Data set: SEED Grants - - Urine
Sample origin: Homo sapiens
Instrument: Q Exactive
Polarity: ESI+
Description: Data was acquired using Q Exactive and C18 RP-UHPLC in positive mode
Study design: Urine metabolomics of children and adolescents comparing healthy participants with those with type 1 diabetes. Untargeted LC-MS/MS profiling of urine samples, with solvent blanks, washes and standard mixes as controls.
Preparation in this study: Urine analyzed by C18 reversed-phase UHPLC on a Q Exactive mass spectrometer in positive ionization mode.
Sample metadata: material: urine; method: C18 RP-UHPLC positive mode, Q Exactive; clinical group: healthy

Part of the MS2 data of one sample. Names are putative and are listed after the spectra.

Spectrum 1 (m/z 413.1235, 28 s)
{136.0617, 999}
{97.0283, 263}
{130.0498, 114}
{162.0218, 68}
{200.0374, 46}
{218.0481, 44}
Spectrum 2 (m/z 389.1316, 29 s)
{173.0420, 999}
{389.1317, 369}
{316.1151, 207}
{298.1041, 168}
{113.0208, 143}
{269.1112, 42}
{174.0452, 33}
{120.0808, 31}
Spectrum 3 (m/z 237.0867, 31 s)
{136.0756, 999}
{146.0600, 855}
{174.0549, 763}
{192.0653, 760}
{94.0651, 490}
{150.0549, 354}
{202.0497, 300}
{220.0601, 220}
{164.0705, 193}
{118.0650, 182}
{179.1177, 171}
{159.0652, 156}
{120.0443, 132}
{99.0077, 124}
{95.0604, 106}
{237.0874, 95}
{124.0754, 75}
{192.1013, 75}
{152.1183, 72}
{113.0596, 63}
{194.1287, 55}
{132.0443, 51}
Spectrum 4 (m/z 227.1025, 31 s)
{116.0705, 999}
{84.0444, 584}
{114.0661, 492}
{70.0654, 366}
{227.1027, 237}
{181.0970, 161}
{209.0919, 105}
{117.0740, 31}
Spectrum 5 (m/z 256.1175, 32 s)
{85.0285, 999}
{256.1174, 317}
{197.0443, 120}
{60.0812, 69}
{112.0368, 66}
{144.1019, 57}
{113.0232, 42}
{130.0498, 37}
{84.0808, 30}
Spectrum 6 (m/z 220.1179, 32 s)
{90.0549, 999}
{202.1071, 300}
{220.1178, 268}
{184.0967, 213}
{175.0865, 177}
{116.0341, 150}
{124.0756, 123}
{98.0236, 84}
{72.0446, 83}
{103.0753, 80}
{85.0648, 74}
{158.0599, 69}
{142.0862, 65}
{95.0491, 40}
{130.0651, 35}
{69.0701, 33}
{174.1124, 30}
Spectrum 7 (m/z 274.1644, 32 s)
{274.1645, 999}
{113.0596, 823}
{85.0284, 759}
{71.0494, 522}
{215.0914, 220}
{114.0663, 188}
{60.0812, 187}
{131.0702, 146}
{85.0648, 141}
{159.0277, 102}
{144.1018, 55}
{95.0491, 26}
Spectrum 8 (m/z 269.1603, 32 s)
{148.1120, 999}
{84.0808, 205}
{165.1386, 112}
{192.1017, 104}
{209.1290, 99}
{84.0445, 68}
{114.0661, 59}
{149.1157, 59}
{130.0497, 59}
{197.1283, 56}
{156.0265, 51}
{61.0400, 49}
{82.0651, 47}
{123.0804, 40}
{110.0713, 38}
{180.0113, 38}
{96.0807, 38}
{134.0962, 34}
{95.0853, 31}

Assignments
1 (413.1235): C15H21N6O6S+; most likely C15H20N6O6S as [M+H]+. No structure assigned. Likely class: 5'-deoxyribonucleosides. Estimated probability 0.99.
Ranked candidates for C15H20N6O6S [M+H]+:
- CC(=O)NC(CSCC1OC(n2cnc3c(N)ncnc32)C(O)C1O)C(=O)O (in silico): 0.22
- not listed: 0.78
Peak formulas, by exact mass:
- 218.0481: C8H12NO4S+ (C7H9N5O2 lost)
- 200.0374: C8H10NO3S+
- 162.0218: C5H8NO3S+
- 136.0617: C5H6N5+
- 130.0498: C5H8NO3+
- 97.0283: C5H5O2+
2 (389.1316): C17H22N2NaO7+; most likely C17H22N2O7 as [M+Na]+. No structure assigned. Estimated probability 0.95.
Ranked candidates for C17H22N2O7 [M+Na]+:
- O=C(O)C1Cc2c([nH]c3ccccc23)C(C(O)C(O)C(O)C(O)CO)N1: 0.49
- Tryptophan 2-C-mannoside, NC(Cc1c(C2OC(CO)C(O)C(O)C2O)[nH]c2ccccc12)C(=O)O: 0.15
- CCC(O)C(O)(O)C(O)(O)C1NC(C(=O)O)Cc2c1[nH]c1ccccc21: 0.04
- not listed: 0.32
Peak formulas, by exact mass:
- 389.1317: C17H22N2NaO7+ (precursor)
- 316.1151: C15H19NNaO5+ (C2H3NO2 lost)
- 298.1041: C15H17NNaO4+ (C2H5NO3 lost)
- 269.1112: C10H18N2NaO5+ (C7H4O2 lost)
- 173.0420: C5H10NaO5+
- 113.0208: C3H6NaO3+
3 (237.0867): Formylkynurenine, C11H12N2O4, [M+H]+, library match (level 2). SMILES O=CNc1ccccc1C(=O)CC(N)C(=O)O. Class: Organic oxygen compounds > Organooxygen compounds.
Peak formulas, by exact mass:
- 237.0874: C11H13N2O4+ (precursor)
- 220.0601: C11H10NO4+ (NH3 lost)
- 202.0497: C11H8NO3+ (H2O + NH3 lost)
- 192.0653: C10H10NO3+ (CH3NO lost)
- 174.0549: C10H8NO2+ (CH5NO2 lost)
- 164.0705: C9H10NO2+ from *CC(=O)c1ccccc1NC=O
- 150.0549: C8H8NO2+ from *C(=O)c1ccccc1NC=O
- 146.0600: C9H8NO+ (C2H5NO3 lost)
- 136.0756: C8H10NO+ (C3H3NO3 lost)
- 132.0443: C8H6NO+ (C3H7NO3 lost)
- 120.0443: C7H6NO+ from *c1ccccc1NC=O
- 118.0650: C8H8N+ (C3H5NO4 lost)
- 99.0077: C4H3O3+ (C7H10N2O lost)
- 94.0651: C6H8N+ (C5H5NO4 lost)
4 (227.1025): Level 2: PyroGlu-Pro | C10H14N2O4 | [M+H]+ | O=C1CCC(C(=O)N2CCCC2C(=O)O)N1. (Carboxylic acids and derivatives).
Peak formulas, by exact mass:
- 227.1027: C10H15N2O4+ (precursor)
- 209.0919: C10H13N2O3+ (H2O lost)
- 181.0970: C9H13N2O2+ (CH2O2 lost)
- 116.0705: C5H10NO2+ (C5H5NO2 lost)
- 84.0444: C4H6NO+ from *C1CCC(=O)N1
- 70.0654: C4H8N+ pyrrolinium (proline/pyrrolidine immonium)
5 (256.1175): Ion formula C12H18NO5+; adduct and structure open.
Peak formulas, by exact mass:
- 256.1174: C12H18NO5+ (precursor)
- 197.0443: C9H9O5+ (C3H9N lost)
- 144.1019: C7H14NO2+ (C5H4O3 lost)
- 113.0232: C5H5O3+ (C7H13NO2 lost)
- 85.0285: C4H5O2+ (C8H13NO3 lost)
- 60.0812: C3H10N+ (C9H8O5 lost)
6 (220.1179): pantothenic acid, C9H17NO5, [M+H]+, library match (level 2). SMILES C(C)(C)(CO)C(O)C(=O)NCCC(=O)O. Class: Organic oxygen compounds > Organooxygen compounds.
Peak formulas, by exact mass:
- 220.1178: C9H18NO5+ (precursor)
- 202.1071: C9H16NO4+ (H2O lost)
- 184.0967: C9H14NO3+ (2 H2O lost)
- 174.1124: C8H16NO3+ (CH2O2 lost)
- 142.0862: C7H12NO2+ (C2H6O3 lost)
- 124.0756: C7H10NO+ (C2H8O4 lost)
- 116.0341: C4H6NO3+ from *C(=O)NCCC(=O)O
- 103.0753: C5H11O2+ from *C(O)C(C)(C)CO
- 98.0236: C4H4NO2+ (C5H14O3 lost)
- 95.0491: C6H7O+ (C3H11NO4 lost)
- 90.0549: C3H8NO2+ (C6H10O3 lost)
- 85.0648: C5H9O+ (C4H9NO4 lost)
- 72.0446: C3H6NO+ (C6H12O4 lost)
- 69.0701: C5H9+ (C4H9NO5 lost)
7 (274.1644): Level 3: CAR 6:1;O | C13H23NO5 | [M+H]+. Only the carbons, unsaturation and extra oxygens of the chain are known.
Peak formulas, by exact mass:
- 274.1645: C13H24NO5+ (precursor)
- 215.0914: C10H15O5+ (C3H9N lost)
- 159.0277: C6H7O5+ (C7H17N lost)
- 144.1018: C7H14NO2+ (C6H10O3 lost)
- 131.0702: C6H11O3+ (C7H13NO2 lost)
- 113.0596: C6H9O2+ (C7H15NO3 lost)
- 85.0648: C5H9O+ (C8H15NO4 lost)
- 85.0284: C4H5O2+ (C9H19NO3 lost)
- 71.0494: C4H7O+
- 60.0812: C3H10N+
8 (269.1603): Formula only (level 4): C12H20N4O3, [M+H]+.
Peak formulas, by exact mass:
- 209.1290: C11H17N2O2+ (CH4N2O lost)
- 197.1283: C10H17N2O2+ (C2H4N2O lost)
- 192.1017: C11H14NO2+ (CH7N3O lost)
- 165.1386: C10H17N2+ (C2H4N2O3 lost)
- 148.1120: C10H14N+ (C2H7N3O3 lost)
- 130.0497: C5H8NO3+ (C7H13N3 lost)
- 123.0804: C8H11O+ (C4H10N4O2 lost)
- 114.0661: C4H8N3O+ (C8H13NO2 lost)
- 84.0808: C5H10N+ (C7H11N3O3 lost)
- 84.0445: C4H6NO+ (C8H15N3O2 lost)
- 82.0651: C5H8N+ (C7H13N3O3 lost)
